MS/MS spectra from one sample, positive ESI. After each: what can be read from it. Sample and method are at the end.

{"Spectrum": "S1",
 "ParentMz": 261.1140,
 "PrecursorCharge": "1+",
 "ions": {"43.017": [0.89, "C2H3O+"], "103.051": 0.41, "130.078": 0.97, "130.157": 0.55, "131.049": 0.51, "145.101": [0.27, "C11H13+"], "146.072": [0.37, "C10H10O+•"], "158.072": [0.69, "C11H10O+•"], "158.163": 0.13, "159.077": 0.19, "169.101": 0.33, "173.060": 0.51, "173.094": [0.52, "C12H13O+"], "186.222": 0.20, "187.110": [0.33, "C13H15O+"], "189.050": 0.39, "191.103": 0.30, "201.053": [0.67, "C12H9O3+"], "215.069": [0.26, "C13H11O3+"], "215.106": [1.00, "C14H15O2+"], "217.014": 0.17, "243.101": [0.92, "C15H15O3+"]}}
Assignment: The ion is C15H17O4+. Retention time: 303 s.

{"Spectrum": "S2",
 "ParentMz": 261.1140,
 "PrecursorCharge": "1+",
 "ions": {"43.017": [0.10, "C2H3O+"], "53.038": [0.12, "C4H5+"], "65.038": [0.17, "C5H5+"], "77.038": [0.65, "C6H5+"], "79.053": [0.25, "C6H7+"], "89.038": [0.19, "C7H5+"], "91.053": [0.31, "C7H7+"], "103.054": [0.24, "C8H7+"], "105.069": [0.38, "C8H9+"], "115.053": [1.00, "C9H7+"], "116.060": [0.10, "C9H8+•"], "117.069": [0.20, "C9H9+"], "127.053": [0.09, "C10H7+"], "128.061": [0.39, "C10H8+•"], "129.069": [0.68, "C10H9+"], "130.076": [0.25, "C10H10+•"], "131.048": [0.20, "C9H7O+"], "131.085": [0.10, "C10H11+"], "154.078": 0.08, "160.051": [0.11, "C10H8O2+•"], "173.059": [0.09, "C11H9O2+"], "185.060": 0.09}}
Assignment: The ion is C15H17O4+. Retention time: 297 s.

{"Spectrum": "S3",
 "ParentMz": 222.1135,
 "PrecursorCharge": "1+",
 "ions": {"41.038": [0.09, "C3H5+"], "41.068": 0.01, "78.036": 0.02, "95.047": 0.08, "110.036": [0.03, "C6H6O2+•"], "133.053": 0.07, "138.028": 0.04, "139.943": 0.03, "148.039": [0.07, "C8H6NO2+"], "148.118": 0.02, "152.115": 0.02, "166.049": [0.02, "C8H8NO3+"], "178.046": 0.06, "179.057": [0.23, "C9H9NO3+•"], "180.064": [0.19, "C9H10NO3+"], "192.064": [0.16, "C10H10NO3+"], "193.072": [0.19, "C10H11NO3+•"], "193.806": 0.01, "222.111": [1.00, "C12H16NO3+ precursor"]}}
Assignment: The ion is C12H16NO3+. Retention time: 306 s.
Candidates for C12H15NO3 [M+H]+, with the chance of each: 7,8-dimethoxy-2-methyl-3,4-dihydroisoquinolin-2-ium-6-ol, COC1=C(OC)C2=CN(C)CCC2=CC1=O: 13% | other: 87%

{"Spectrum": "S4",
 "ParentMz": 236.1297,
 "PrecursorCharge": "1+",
 "ions": {"41.037": 0.15, "43.017": [0.32, "C2H3O+"], "55.053": [0.25, "C4H7+"], "81.069": [0.83, "C6H9+"], "82.063": 0.28, "83.048": [0.20, "C5H7O+"], "92.048": 0.11, "96.080": [0.13, "C6H10N+"], "98.095": [0.25, "C6H12N+"], "110.059": [0.44, "C6H8NO+"], "111.043": [1.00, "C6H7O2+"], "126.056": 0.14, "134.062": 0.13, "136.074": [0.13, "C8H10NO+"], "138.053": [0.50, "C7H8NO2+"], "139.038": [0.36, "C7H7O3+"], "148.038": [0.54, "C8H6NO2+"], "162.054": [0.24, "C9H8NO2+"], "162.092": 0.12, "166.049": [0.25, "C8H8NO3+"], "190.123": 0.14, "207.125": [0.11, "C12H17NO2+•"]}}
Assignment: C13H18NO3+; most likely C13H17NO3 as [M+H]+. No structure assigned. Retention time: 302 s.

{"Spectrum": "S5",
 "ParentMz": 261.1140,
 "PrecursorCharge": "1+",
 "ions": {"115.054": 0.02, "129.068": 0.03, "131.085": [0.03, "C10H11+"], "145.101": 0.05, "155.084": 0.06, "156.093": 0.03, "169.100": [0.02, "C13H13+"], "173.096": [0.14, "C12H13O+"], "175.039": 0.02, "187.111": [0.03, "C13H15O+"], "197.096": 0.06, "201.091": 0.03, "203.068": 0.03, "215.106": [0.38, "C14H15O2+"], "225.091": 0.03, "243.101": [1.00, "C15H15O3+"], "261.112": [0.95, "C15H17O4+ precursor"]}}
Assignment: C15H16O4, [M+H]+: 8,9-epoxy-14-oxo-germacra-1,10E,4,5Z,7,11-trienolide or an isomer (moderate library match). C=C1C(=O)OC2C=C(C)CCC=C(C=O)C3OC3C12. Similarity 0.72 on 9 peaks. Retention time: 298 s.

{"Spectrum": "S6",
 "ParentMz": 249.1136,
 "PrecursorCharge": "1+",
 "ions": {"43.054": 0.03, "110.061": 0.53, "110.072": 0.12, "111.043": [0.82, "C6H7O2+"], "147.043": [1.00, "C9H7O2+"], "175.039": [0.28, "C10H7O3+"], "179.152": 0.19, "203.105": [0.54, "C13H15O2+"], "204.986": 0.10}}
Assignment: The ion is C14H17O4+. Retention time: 302 s.
Candidates for C14H16O4 [M+H]+, with the chance of each: 4-(4-butoxyphenyl)-2-oxobut-3-enoic acid, CCCCOc1ccc(C=CC(=O)C(=O)O)cc1: 16% | other: 84%

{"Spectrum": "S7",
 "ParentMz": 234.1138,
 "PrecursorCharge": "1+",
 "ions": {"54.032": 0.07, "54.044": 0.10, "55.016": 0.28, "64.030": [0.15, "C5H4+•"], "65.038": [0.29, "C5H5+"], "69.031": 0.10, "70.042": 0.07, "82.040": 0.32, "83.010": 0.10, "92.025": [0.16, "C6H4O+•"], "92.048": [0.13, "C6H6N+"], "97.027": [0.08, "C5H5O2+"], "110.036": [0.28, "C6H6O2+•"], "120.020": 0.09, "126.030": 0.09, "133.052": [0.11, "C8H7NO+•"], "137.023": [0.09, "C7H5O3+"], "139.037": [0.12, "C7H7O3+"], "147.044": [0.08, "C9H7O2+"], "148.038": [0.10, "C8H6NO2+"], "178.049": [1.00, "C9H8NO3+"], "179.057": [0.44, "C9H9NO3+•"]}}
Assignment: Tentative composition C13H16NO3+. Retention time: 319 s.

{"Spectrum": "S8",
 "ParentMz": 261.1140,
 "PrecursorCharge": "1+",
 "ions": {"145.100": 0.03, "155.085": 0.04, "173.096": 0.14, "191.107": 0.03, "197.095": [0.08, "C14H13O+"], "215.106": [0.28, "C14H15O2+"], "225.091": 0.05, "243.101": [1.00, "C15H15O3+"], "261.112": [0.90, "C15H17O4+ precursor"]}}
Assignment: The ion is C15H17O4+. Retention time: 296 s.

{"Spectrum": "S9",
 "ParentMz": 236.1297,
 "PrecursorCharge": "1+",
 "ions": {"42.033": [0.38, "C2H4N+"], "45.033": [0.53, "C2H5O+"], "53.037": [1.00, "C4H5+"], "55.016": 0.53, "55.053": [0.86, "C4H7+"], "65.037": [0.57, "C5H5+"], "67.054": [0.99, "C5H7+"], "68.996": [0.28, "C3HO2+"], "79.053": [0.82, "C6H7+"], "81.069": [0.31, "C6H9+"], "82.065": [0.57, "C5H8N+"], "83.011": [0.94, "C4H3O2+"], "83.049": [0.38, "C5H7O+"], "96.080": [0.30, "C6H10N+"], "97.052": 0.23, "103.052": 0.39, "107.073": [0.37, "C7H9N+•"], "110.059": [0.78, "C6H8NO+"], "111.043": [0.88, "C6H7O2+"], "111.068": 0.64, "116.059": 0.59, "171.115": 0.92}}
Assignment: The ion is C13H18NO3+. Retention time: 304 s.

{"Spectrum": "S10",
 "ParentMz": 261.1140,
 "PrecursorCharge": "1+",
 "ions": {"91.053": [0.08, "C7H7+"], "105.069": [0.16, "C8H9+"], "115.053": [0.08, "C9H7+"], "117.069": [0.12, "C9H9+"], "129.070": [0.06, "C10H9+"], "130.077": [0.11, "C10H10+•"], "131.085": [0.07, "C10H11+"], "135.044": [0.07, "C8H7O2+"], "143.085": [0.09, "C11H11+"], "145.101": [0.31, "C11H13+"], "155.084": [0.16, "C12H11+"], "156.093": 0.09, "158.072": [0.10, "C11H10O+•"], "159.117": 0.06, "161.059": [0.08, "C10H9O2+"], "169.100": [0.08, "C13H13+"], "173.059": [0.14, "C11H9O2+"], "173.096": 0.28, "197.096": 0.09, "215.106": [1.00, "C14H15O2+"], "243.101": [0.43, "C15H15O3+"], "261.112": [0.06, "C15H17O4+ precursor"]}}
Assignment: The ion is C15H17O4+. Retention time: 294 s.

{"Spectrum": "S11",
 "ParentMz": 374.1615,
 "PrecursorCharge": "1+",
 "ions": {"62.060": [0.03, "C2H8NO+"], "86.096": [0.23, "C5H12N+"], "108.044": [0.04, "C6H6NO+"], "131.049": [0.03, "C9H7O+"], "133.099": 0.07, "191.069": 0.01, "206.113": 0.01, "215.068": [0.11, "C13H11O3+"], "217.050": 0.04, "233.080": [0.22, "C13H13O4+"], "233.153": [0.02, "C15H21O2+"], "242.059": 0.06, "243.064": [0.35, "C14H11O4+"], "251.178": 0.04, "259.088": 0.01, "277.018": 0.02, "286.146": 0.01, "317.127": 0.05, "327.250": 0.02, "328.154": [0.17, "C19H22NO4+"], "357.160": 0.03, "374.158": [1.00, "C20H24NO6+ precursor"]}}
Assignment: Tentative composition C20H24NO6+. Retention time: 303 s.

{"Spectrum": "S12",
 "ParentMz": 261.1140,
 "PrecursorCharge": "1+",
 "ions": {"107.047": 0.03, "109.026": 0.03, "117.071": 0.04, "130.076": 0.03, "131.049": 0.02, "131.086": [0.04, "C10H11+"], "143.087": 0.02, "144.093": 0.03, "145.102": 0.09, "149.095": 0.02, "155.084": [0.06, "C12H11+"], "173.096": [0.10, "C12H13O+"], "189.053": [0.05, "C11H9O3+"], "191.107": 0.02, "197.097": 0.09, "201.056": 0.02, "215.107": 0.23, "225.090": 0.02, "243.101": [0.86, "C15H15O3+"], "243.209": 0.03, "261.112": [1.00, "C15H17O4+ precursor"]}}
Assignment: C15H17O4+; most likely C15H16O4 as [M+H]+. No structure assigned. Retention time: 299 s.

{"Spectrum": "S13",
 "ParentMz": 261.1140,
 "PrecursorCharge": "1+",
 "ions": {"43.017": [0.05, "C2H3O+"], "91.053": 0.05, "105.069": [0.11, "C8H9+"], "117.069": [0.12, "C9H9+"], "129.068": [0.07, "C10H9+"], "130.076": 0.08, "131.049": [0.06, "C9H7O+"], "131.085": [0.06, "C10H11+"], "135.043": [0.07, "C8H7O2+"], "145.101": [0.26, "C11H13+"], "147.043": [0.05, "C9H7O2+"], "155.084": [0.17, "C12H11+"], "156.092": 0.05, "158.072": 0.08, "159.080": [0.05, "C11H11O+"], "161.059": [0.08, "C10H9O2+"], "173.059": [0.13, "C11H9O2+"], "173.096": [0.17, "C12H13O+"], "197.096": 0.14, "200.083": 0.05, "215.106": [1.00, "C14H15O2+"], "243.101": 0.34}}
Assignment: The ion is C15H17O4+. Retention time: 293 s.

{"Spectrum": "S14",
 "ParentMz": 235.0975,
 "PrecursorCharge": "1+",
 "ions": {"41.037": 0.25, "53.037": [0.27, "C4H5+"], "66.046": 0.17, "77.038": [0.44, "C6H5+"], "78.045": [0.11, "C6H6+•"], "91.054": [0.42, "C7H7+"], "102.047": 0.45, "117.070": [0.32, "C9H9+"], "118.038": 0.19, "127.054": [0.79, "C10H7+"], "128.061": [1.00, "C10H8+•"], "131.047": [0.79, "C9H7O+"], "141.066": 0.11, "147.043": [0.22, "C9H7O2+"], "156.055": [0.17, "C11H8O+•"], "159.043": [0.12, "C10H7O2+"], "168.054": 0.15, "173.057": [0.13, "C11H9O2+"], "174.066": [0.30, "C11H10O2+•"], "185.057": 0.69, "187.039": 0.14, "217.085": [0.09, "C13H13O3+"]}}
Assignment: The ion is C13H15O4+. Retention time: 306 s.

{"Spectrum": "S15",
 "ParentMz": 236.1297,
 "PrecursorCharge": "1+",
 "ions": {"56.964": 0.07, "70.028": [0.03, "C3H4NO+"], "82.065": [0.10, "C5H8N+"], "83.048": [0.07, "C5H7O+"], "92.050": [0.09, "C6H6N+"], "96.080": [0.11, "C6H10N+"], "98.095": [0.12, "C6H12N+"], "111.043": [0.12, "C6H7O2+"], "113.059": [0.07, "C6H9O2+"], "133.087": 0.07, "138.054": [0.58, "C7H8NO2+"], "139.037": [0.04, "C7H7O3+"], "145.101": [0.05, "C11H13+"], "148.038": [0.08, "C8H6NO2+"], "149.048": 0.05, "156.063": 0.03, "166.049": [0.72, "C8H8NO3+"], "175.075": [0.07, "C11H11O2+"], "180.067": 0.07, "208.136": 0.04, "218.116": [0.12, "C13H16NO2+"], "236.128": [1.00, "C13H18NO3+ precursor"]}}
Assignment: C13H18NO3+; most likely C13H17NO3 as [M+H]+. No structure assigned. Retention time: 304 s.

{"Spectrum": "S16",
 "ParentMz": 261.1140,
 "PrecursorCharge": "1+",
 "ions": {"130.078": 0.02, "145.101": [0.05, "C11H13+"], "155.084": [0.04, "C12H11+"], "169.101": 0.02, "173.096": [0.19, "C12H13O+"], "187.112": 0.03, "191.106": 0.02, "197.095": [0.10, "C14H13O+"], "203.070": 0.03, "215.106": [0.27, "C14H15O2+"], "225.092": 0.03, "243.101": [1.00, "C15H15O3+"], "261.112": [0.93, "C15H17O4+ precursor"]}}
Assignment: The ion is C15H17O4+. Retention time: 294 s.

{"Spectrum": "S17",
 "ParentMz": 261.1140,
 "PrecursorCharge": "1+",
 "ions": {"91.053": [0.13, "C7H7+"], "105.069": [0.23, "C8H9+"], "115.054": [0.10, "C9H7+"], "117.068": [0.18, "C9H9+"], "119.048": [0.09, "C8H7O+"], "128.060": 0.07, "130.078": 0.17, "131.084": [0.12, "C10H11+"], "135.044": [0.10, "C8H7O2+"], "145.101": [0.31, "C11H13+"], "146.069": 0.09, "155.084": [0.12, "C12H11+"], "157.064": [0.08, "C11H9O+"], "158.072": [0.11, "C11H10O+•"], "161.059": [0.08, "C10H9O2+"], "169.100": [0.11, "C13H13+"], "173.060": 0.08, "173.096": [0.16, "C12H13O+"], "189.054": [0.10, "C11H9O3+"], "197.095": [0.14, "C14H13O+"], "215.106": [1.00, "C14H15O2+"], "243.100": [0.31, "C15H15O3+"]}}
Assignment: C15H17O4+; most likely C15H16O4 as [M+H]+. No structure assigned. Retention time: 299 s.

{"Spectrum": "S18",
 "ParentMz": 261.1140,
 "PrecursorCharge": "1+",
 "ions": {"41.037": 0.08, "43.017": [0.14, "C2H3O+"], "77.038": [1.00, "C6H5+"], "78.045": [0.10, "C6H6+•"], "79.053": [0.27, "C6H7+"], "91.053": [0.35, "C7H7+"], "102.045": 0.11, "103.054": [0.13, "C8H7+"], "105.069": [0.32, "C8H9+"], "115.053": [0.61, "C9H7+"], "116.062": [0.16, "C9H8+•"], "117.070": [0.17, "C9H9+"], "127.053": [0.15, "C10H7+"], "128.061": [0.29, "C10H8+•"], "129.069": [0.70, "C10H9+"], "130.076": [0.23, "C10H10+•"], "131.049": [0.12, "C9H7O+"], "140.062": 0.08, "141.069": [0.15, "C11H9+"], "144.091": 0.07, "147.043": [0.07, "C9H7O2+"], "157.063": 0.08}}
Assignment: The ion is C15H17O4+. Retention time: 299 s.

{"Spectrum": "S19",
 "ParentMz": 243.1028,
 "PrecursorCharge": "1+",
 "ions": {"41.037": [0.36, "C3H5+"], "53.037": [0.16, "C4H5+"], "55.054": [0.13, "C4H7+"], "77.038": [1.00, "C6H5+"], "79.053": [0.32, "C6H7+"], "91.052": 0.50, "103.052": 0.37, "104.061": [0.30, "C8H8+•"], "115.053": [0.80, "C9H7+"], "116.059": 0.50, "117.068": [0.21, "C9H9+"], "127.053": [0.37, "C10H7+"], "128.060": 0.39, "129.069": [0.99, "C10H9+"], "130.075": 0.15, "130.978": 0.13, "133.063": [0.38, "C9H9O+"], "141.070": 0.23, "153.070": 0.23, "154.076": [0.19, "C12H10+•"], "170.005": 0.36, "172.074": 0.24}}
Assignment: The ion is C15H15O3+. Retention time: 295 s.

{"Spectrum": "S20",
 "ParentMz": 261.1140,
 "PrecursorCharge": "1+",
 "ions": {"67.053": [0.12, "C5H7+"], "77.038": [1.00, "C6H5+"], "79.053": [0.28, "C6H7+"], "89.037": [0.11, "C7H5+"], "90.046": 0.09, "91.053": [0.65, "C7H7+"], "103.053": [0.32, "C8H7+"], "105.069": [0.63, "C8H9+"], "107.048": [0.18, "C7H7O+"], "115.053": [0.89, "C9H7+"], "116.061": [0.21, "C9H8+•"], "117.069": [0.16, "C9H9+"], "127.053": [0.22, "C10H7+"], "128.061": [0.58, "C10H8+•"], "129.068": [0.96, "C10H9+"], "130.076": [0.34, "C10H10+•"], "131.049": 0.22, "141.070": [0.11, "C11H9+"], "153.069": [0.16, "C12H9+"], "157.065": 0.14, "158.072": [0.13, "C11H10O+•"], "160.051": 0.09}}
Assignment: Level 3: related to the [M+H]+ ion of 3-methylidene-4-[(E)-3-methyl-4-(4-methyl-5-oxooxolan-2-yl)but-2-enyl]oxolan-2-one, C=C1C(=O)OCC1CC=C(C)CC1CC(C)C(=O)O1, with -H4 (-4.0313 Da). So [M+H]+ of C15H16O4. Treat the relationship as a lead only. Retention time: 293 s.

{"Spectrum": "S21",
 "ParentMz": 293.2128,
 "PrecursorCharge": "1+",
 "ions": {"41.037": 0.18, "53.038": [0.27, "C4H5+"], "55.016": 0.22, "55.054": [1.00, "C4H7+"], "67.053": [0.51, "C5H7+"], "69.070": [0.37, "C5H9+"], "77.038": [0.45, "C6H5+"], "77.987": 0.07, "81.069": 0.03, "91.055": 0.06, "93.072": 0.11, "95.049": [0.11, "C6H7O+"], "103.052": 0.12, "105.068": [0.49, "C8H9+"], "121.028": [0.09, "C7H5O2+"], "154.018": 0.17}}
Assignment: The ion is C18H29O3+. Retention time: 309 s.

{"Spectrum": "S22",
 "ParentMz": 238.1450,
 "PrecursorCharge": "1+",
 "ions": {"43.054": [0.08, "C3H7+"], "94.064": [0.07, "C6H8N+"], "95.083": 0.11, "122.058": 0.14, "123.068": [0.62, "C7H9NO+•"], "124.977": 0.02, "132.080": [0.18, "C9H10N+"], "134.058": 0.02, "136.074": [0.11, "C8H10NO+"], "150.090": [0.25, "C9H12NO+"], "167.995": 0.20, "192.137": [1.00, "C12H18NO+"], "209.144": 0.04, "238.143": [0.29, "C13H20NO3+ precursor"]}}
Assignment: C13H20NO3+; most likely C13H19NO3 as [M+H]+. No structure assigned. Retention time: 312 s.

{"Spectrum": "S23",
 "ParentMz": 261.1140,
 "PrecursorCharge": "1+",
 "ions": {"41.037": [0.14, "C3H5+"], "43.017": [0.09, "C2H3O+"], "65.037": [0.10, "C5H5+"], "77.038": [0.96, "C6H5+"], "79.053": [0.21, "C6H7+"], "89.038": [0.11, "C7H5+"], "91.053": [0.63, "C7H7+"], "103.053": [0.35, "C8H7+"], "105.069": [0.55, "C8H9+"], "107.049": [0.10, "C7H7O+"], "115.053": [1.00, "C9H7+"], "116.061": [0.24, "C9H8+•"], "117.069": [0.22, "C9H9+"], "127.053": [0.17, "C10H7+"], "128.061": [0.42, "C10H8+•"], "129.069": [0.84, "C10H9+"], "130.077": [0.42, "C10H10+•"], "131.048": 0.25, "135.043": 0.10, "143.085": [0.09, "C11H11+"], "153.069": [0.18, "C12H9+"], "157.064": 0.12}}
Assignment: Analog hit: 3-methylidene-4-[(E)-3-methyl-4-(4-methyl-5-oxooxolan-2-yl)but-2-enyl]oxolan-2-one | C=C1C(=O)OCC1CC=C(C)CC1CC(C)C(=O)O1 | [M+H]+ | delta -4.0313 | -H4. Ion C15H17O4+, neutral C15H16O4. The link is tentative. Retention time: 294 s.

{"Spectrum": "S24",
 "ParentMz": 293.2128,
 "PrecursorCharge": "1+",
 "ions": {"67.052": 0.25, "69.069": [1.00, "C5H9+"], "71.047": 0.24, "77.035": 0.16, "78.872": 0.15, "79.054": [0.87, "C6H7+"], "83.083": 0.13, "85.063": [0.66, "C5H9O+"], "91.053": [0.32, "C7H7+"], "93.069": [0.52, "C7H9+"], "95.046": 0.14, "95.085": [0.25, "C7H11+"], "105.068": [0.14, "C8H9+"], "107.048": [0.33, "C7H7O+"], "121.100": [0.70, "C9H13+"], "143.084": [0.30, "C11H11+"], "147.118": 0.25, "163.112": 0.24, "187.148": 0.37, "191.030": 0.28, "197.131": [0.40, "C15H17+"], "214.941": 0.20}}
Assignment: The ion is C18H29O3+. Retention time: 309 s.

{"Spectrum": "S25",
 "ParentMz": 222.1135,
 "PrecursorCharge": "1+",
 "ions": {"64.030": [0.36, "C5H4+•"], "65.038": [0.65, "C5H5+"], "67.041": 0.23, "71.012": [0.14, "C3H3O2+"], "81.069": [0.14, "C6H9+"], "82.040": 0.34, "92.025": [0.35, "C6H4O+•"], "93.033": [0.23, "C6H5O+"], "96.043": 0.14, "105.056": [0.20, "C7H7N+•"], "109.027": [0.22, "C6H5O2+"], "110.036": [0.45, "C6H6O2+•"], "111.043": [0.18, "C6H7O2+"], "121.029": 0.24, "126.030": [0.14, "C6H6O3+•"], "134.058": 0.16, "137.046": [0.14, "C7H7NO2+•"], "138.029": 0.15, "138.052": 0.15, "162.054": [0.20, "C9H8NO2+"], "178.049": [1.00, "C9H8NO3+"], "179.057": [0.94, "C9H9NO3+•"]}}
Assignment: C12H16NO3+; most likely C12H15NO3 as [M+H]+. No structure assigned. Retention time: 308 s.

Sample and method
Species: Aspergillus christenseniae
MS platform: 6545 Q-TOF LC/MS
Strain: IBT 22043
Setting: agar plate screening
Medium: malt extract autolysate agar (Oxoid)
Dataset: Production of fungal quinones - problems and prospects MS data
Tags: Penicillium, quinones, toluquinone, terreic acid, anthraquinones
